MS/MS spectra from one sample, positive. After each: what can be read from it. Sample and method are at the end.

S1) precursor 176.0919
m/z 70.065 : 100 "C4H8N+" | 72.081 : 84 "C4H10N+" | 87.044 : 38 "C4H7O2+ (C3H7NO2 lost)" | 98.060 : 42 "C5H8NO+ (C2H6O3 lost)" | 101.060 : 63 "C5H9O2+ (C2H5NO2 lost)" | 112.076 : 39 "C6H10NO+ (CH2O2 + H2O lost)" | 112.112 : 47 | 113.071 : 32 | 116.071 : 66 "C5H10NO2+ (C2H4O2 lost)" | 130.086 : 42 "C6H12NO2+ (CH2O2 lost)" | 130.123 : 56 | 131.019 : 70 | 140.107 : 89 | 159.077 : 52
What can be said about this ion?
C7H14NO4+; most likely C7H13NO4 as [M+H]+. No structure assigned. Confidence 0.99. RT = 0.3 min

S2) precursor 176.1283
m/z 55.055 : 15 "C4H7+" | 58.066 : 15 "C3H8N+" | 70.065 : 24 "C4H8N+" | 72.081 : 61 "C4H10N+" | 76.076 : 16 "C3H10NO+" | 88.039 : 15 "C3H6NO2+ (C5H12O lost)" | 98.060 : 13 "C5H8NO+ (C3H10O2 lost)" | 101.060 : 37 "C5H9O2+ (C3H9NO lost)" | 112.112 : 27 "C7H14N+ (CH2O2 + H2O lost)" | 116.071 : 21 "C5H10NO2+ (C3H8O lost)" | 130.123 : 28 "C7H16NO+ (CH2O2 lost)" | 140.107 : 54 "C8H14NO+ (2 H2O lost)" | 158.118 : 20 "C8H16NO2+ (H2O lost)" | 176.128 : 100 "C8H18NO3+ precursor"
What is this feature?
C8H18NO3+; most likely C8H17NO3 as [M+H]+. No structure assigned. Confidence 0.97. RT = 0.3 min.
Ranked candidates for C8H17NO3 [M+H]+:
  5-(2-hydroxypropylamino)pentanoic acid, CC(O)CNCCCCC(=O)O: 33%
  5-(1-hydroxypropan-2-ylamino)pentanoic acid, CC(CO)NCCCCC(=O)O: 6%
  something else: 61%

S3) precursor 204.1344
m/z 57.045 : 7 "C2H5N2+" | 60.045 : 14 "C2H6NO+" | 70.065 : 9 "C4H8N+" | 71.049 : 14 "C4H7O+" | 71.061 : 11 "C3H7N2+" | 72.081 : 8 "C4H10N+" | 84.081 : 7 "C5H10N+" | 86.097 : 6 "C5H12N+" | 118.086 : 8 "C5H12NO2+ (C3H6N2O lost)" | 134.081 : 26 "C5H12NO3+ (C3H6N2 lost)" | 158.119 : 7 | 158.129 : 41 "C7H16N3O+ (CH2O2 lost)" | 159.113 : 7 "C7H15N2O2+ (CH3NO lost)" | 204.134 : 100 "C8H18N3O3+ precursor"
Which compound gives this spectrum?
C8H18N3O3+; most likely C8H17N3O3 as [M+H]+. No structure assigned. Confidence 0.95. RT = 0.3 min.
Ranked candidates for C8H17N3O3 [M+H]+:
  CN=C(NC)NCCCC(O)C(=O)O (in silico): 20%
  something else: 80%

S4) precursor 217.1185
m/z 56.050 : 6 "C3H6N+" | 70.065 : 18 "C4H8N+" | 72.081 : 11 "C4H10N+" | 74.060 : 66 "C3H8NO+" | 84.081 : 16 "C5H10N+" | 86.097 : 9 "C5H12N+" | 116.071 : 100 "C5H10NO2+" | 118.086 : 7 "C5H12NO2+ (C4H5NO2 lost)" | 129.102 : 15 "C6H13N2O+ (C3H4O3 lost)" | 130.086 : 8 "C6H12NO2+ (C3H5NO2 lost)" | 147.113 : 5 "C6H15N2O2+ (C3H2O2 lost)" | 173.129 : 7 "C8H17N2O2+ (CO2 lost)" | 199.108 : 6 "C9H15N2O3+ (H2O lost)" | 217.119 : 17 "C9H17N2O4+ precursor"
Identity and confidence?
C9H17N2O4+; most likely C9H16N2O4 as [M+H]+. No structure assigned. Confidence 0.98. RT = 0.3 min.
Ranked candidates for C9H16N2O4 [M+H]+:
  H-thr-pro-oh, CC(O)C(N)C(=O)N1CCCC1C(=O)O: 46%
  something else: 54%

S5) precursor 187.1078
m/z 70.065 : 23 "C4H8N+" | 72.081 : 20 "C4H10N+" | 82.065 : 8 "C5H8N+" | 84.045 : 8 "C4H6NO+" | 116.071 : 100 "C5H10NO2+ (C3H5NO lost)" | 118.086 : 12 "C5H12NO2+ (C3H3NO lost)" | 124.112 : 6 | 128.071 : 61 "C6H10NO2+ (C2H5NO lost)" | 140.107 : 6 | 142.086 : 11 "C7H12NO2+ (CH3NO lost)" | 142.123 : 11 | 170.081 : 7 "C8H12NO3+ (NH3 lost)" | 170.118 : 7 | 187.108 : 11 "C8H15N2O3+ precursor"
Which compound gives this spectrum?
C8H15N2O3+; most likely C8H14N2O3 as [M+H]+. No structure assigned. Likely class: Carboxylic acids and derivatives. Confidence 0.94. RT = 0.3 min.
Ranked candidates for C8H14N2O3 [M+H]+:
  Alanyl-proline, CC(N)C(=O)N1CCCC1C(=O)O: 47%
  1-[2-(methylamino)acetyl]pyrrolidine-2-carboxylic acid, CNCC(=O)N1CCCC1C(=O)O: 4%
  something else: 49%

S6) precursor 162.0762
m/z 56.050 : 15 "C3H6N+" | 74.060 : 25 "C3H8NO+ (C3H4O3 lost)" | 84.045 : 100 "C4H6NO+ (C2H6O3 lost)" | 98.060 : 12 "C5H8NO+ (CH2O2 + H2O lost)" | 100.076 : 26 "C5H10NO+ (CH2O3 lost)" | 102.055 : 19 "C4H8NO2+ (C2H4O2 lost)" | 105.034 : 11 | 116.071 : 73 "C5H10NO2+ (CH2O2 lost)" | 120.066 : 28 "C4H10NO3+ (C2H2O lost)" | 126.055 : 18 "C6H8NO2+ (2 H2O lost)" | 130.050 : 36 "C5H8NO3+ (CH4O lost)" | 143.090 : 20 | 144.066 : 14 "C6H10NO3+ (H2O lost)" | 145.050 : 12 "C6H9O4+ (NH3 lost)"
Identity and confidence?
C6H12NO4+; most likely C6H11NO4 as [M+H]+. No structure assigned. Confidence 0.96. RT = 0.3 min.
Ranked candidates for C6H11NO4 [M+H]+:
  Glutamic acid gamma methyl ester, COC(=O)CCC(N)C(=O)O: 7%
  N-acetyl-threonine, CC(=O)NC(C(=O)O)C(C)O: 5%
  O-acetyl-threonine, CC(=O)OC(C)C(N)C(=O)O: 5%
  something else: 83%

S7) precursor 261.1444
m/z 69.070 : 3 "C5H9+" | 84.081 : 10 "C5H10N+" | 85.029 : 3 "C4H5O2+" | 86.097 : 100 "C5H12N+" | 87.100 : 5 | 130.050 : 5 "C5H8NO3+" | 132.102 : 5 | 148.061 : 20 "C5H10NO4+" | 261.145 : 9 "C11H21N2O5+ precursor"
What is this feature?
[M+H]+ of Leu-Glu (C11H20N2O5); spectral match. CC(C)CC(N)C(=O)NC(CCC(=O)O)C(=O)O A positional isomer or stereoisomer could give the same spectrum. RT = 0.4 min

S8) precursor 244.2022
m/z 70.066 : 16 "C4H8N+" | 72.081 : 13 "C4H10N+" | 84.081 : 13 "C5H10N+" | 86.097 : 24 "C5H12N+" | 98.060 : 10 "C5H8NO+" | 100.076 : 88 "C5H10NO+" | 114.092 : 79 "C6H12NO+" | 116.071 : 20 "C5H10NO2+" | 128.071 : 11 "C6H10NO2+" | 128.107 : 10 "C7H14NO+" | 142.086 : 11 "C7H12NO2+" | 185.092 : 10 | 227.103 : 14 | 244.202 : 100 "C12H26N3O2+ precursor"
Best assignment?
Ion formula C12H26N3O2+; adduct and structure open. Confidence 1.00. RT = 0.4 min

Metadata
Organism: Mus musculus
Mass spectrometer: Q Exactive
This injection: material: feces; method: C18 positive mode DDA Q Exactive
Study: Maternal Infant Mouse Antibiotics
Accession: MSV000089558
